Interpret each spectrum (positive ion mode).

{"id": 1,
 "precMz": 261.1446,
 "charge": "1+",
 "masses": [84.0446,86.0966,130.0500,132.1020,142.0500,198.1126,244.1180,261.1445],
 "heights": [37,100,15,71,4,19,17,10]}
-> [M+H]+ of gamma-Glutamylleucine (C11H20N2O5); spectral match. CC(C)CC(NC(=O)CCC(N)C(=O)O)C(=O)O A positional isomer or stereoisomer could give the same spectrum. (Organic acids and derivatives / Carboxylic acids and derivatives). RT 161 s.
Peak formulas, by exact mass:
84.0446 C4H6NO+ (C7H15NO4 lost)
86.0966 C5H12N+ (C6H9NO5 lost)
130.0500 C5H8NO3+ (C6H13NO2 lost)
132.1020 C6H14NO2+ (C5H7NO3 lost)
142.0500 C6H8NO3+ (C5H13NO2 lost)
198.1126 C10H16NO3+ (CH5NO2 lost)
244.1180 C11H18NO5+ (NH3 lost)
261.1445 precursor

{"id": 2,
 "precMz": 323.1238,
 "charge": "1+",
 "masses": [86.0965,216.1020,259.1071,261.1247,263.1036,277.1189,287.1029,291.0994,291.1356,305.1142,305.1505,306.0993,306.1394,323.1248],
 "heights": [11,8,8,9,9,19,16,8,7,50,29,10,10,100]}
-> Ion formula C15H19N2O6+; adduct and structure open. RT 160 s.
Peak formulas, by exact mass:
86.0965 C5H12N+
216.1020 C13H14NO2+ (C2H5NO4 lost)
259.1071 C14H15N2O3+ (CH2O2 + H2O lost)
263.1036 C13H15N2O4+ (C2H4O2 lost)
277.1189 C14H17N2O4+ (CH2O2 lost)
287.1029 C15H15N2O4+ (2 H2O lost)
305.1142 C15H17N2O5+ (H2O lost)
323.1248 precursor

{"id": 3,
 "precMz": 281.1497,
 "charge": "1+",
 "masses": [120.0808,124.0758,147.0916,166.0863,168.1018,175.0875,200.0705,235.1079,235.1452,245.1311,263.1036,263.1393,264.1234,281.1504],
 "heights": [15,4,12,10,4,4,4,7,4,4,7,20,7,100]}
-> Best ion formula, uncertain: C14H21N2O4+. RT 161 s.
Peak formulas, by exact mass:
120.0808 C8H10N+ (C6H11NO4 lost)
124.0758 C7H10NO+ (C7H11NO3 lost)
147.0916 C9H11N2+ (C5H10O4 lost)
166.0863 C9H12NO2+ (C5H9NO2 lost)
168.1018 C9H14NO2+ (C5H7NO2 lost)
175.0875 C10H11N2O+ (C4H10O3 lost)
200.0705 C12H10NO2+ (C2H11NO2 lost)
235.1079 C12H15N2O3+ (C2H6O lost)
235.1452 C13H19N2O2+ (CH2O2 lost)
263.1393 C14H19N2O3+ (H2O lost)
264.1234 C14H18NO4+ (NH3 lost)
281.1504 precursor

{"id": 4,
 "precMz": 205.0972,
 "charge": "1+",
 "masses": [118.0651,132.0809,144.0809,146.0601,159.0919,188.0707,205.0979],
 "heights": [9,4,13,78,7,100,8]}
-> Neutral formula C11H12N2O2 ([M+H]+); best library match Tryptophan, SMILES NC(Cc1c[nH]c2ccccc12)C(=O)O. Could also be O=C(O)CNCc1c[nH]c2ccccc12. RT 161 s.
Peak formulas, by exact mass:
118.0651 C8H8N+ (C3H5NO2 lost)
132.0809 C9H10N+ (C2H3NO2 lost)
144.0809 C10H10N+ (CH3NO2 lost)
146.0601 C9H8NO+ (C2H5NO lost)
159.0919 C10H11N2+ (CH2O2 lost)
188.0707 C11H10NO2+ (NH3 lost)
205.0979 precursor

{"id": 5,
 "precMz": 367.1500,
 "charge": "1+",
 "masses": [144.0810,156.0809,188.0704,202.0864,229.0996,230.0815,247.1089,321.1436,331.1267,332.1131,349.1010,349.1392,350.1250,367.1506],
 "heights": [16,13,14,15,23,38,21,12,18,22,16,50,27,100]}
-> C17H23N2O7+; most likely C17H22N2O7 as [M+H]+. No structure assigned. RT 160 s.
Peak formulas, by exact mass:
144.0810 C10H10N+
156.0809 C11H10N+
188.0704 C11H10NO2+ (C6H13NO5 lost)
202.0864 C12H12NO2+ (C5H11NO5 lost)
230.0815 C13H12NO3+ (C4H11NO4 lost)
332.1131 C17H18NO6+ (H2O + NH3 lost)
349.1392 C17H21N2O6+ (H2O lost)
367.1506 precursor

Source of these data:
Source given for the study: environmental samples
Instrument: Q Exactive
Study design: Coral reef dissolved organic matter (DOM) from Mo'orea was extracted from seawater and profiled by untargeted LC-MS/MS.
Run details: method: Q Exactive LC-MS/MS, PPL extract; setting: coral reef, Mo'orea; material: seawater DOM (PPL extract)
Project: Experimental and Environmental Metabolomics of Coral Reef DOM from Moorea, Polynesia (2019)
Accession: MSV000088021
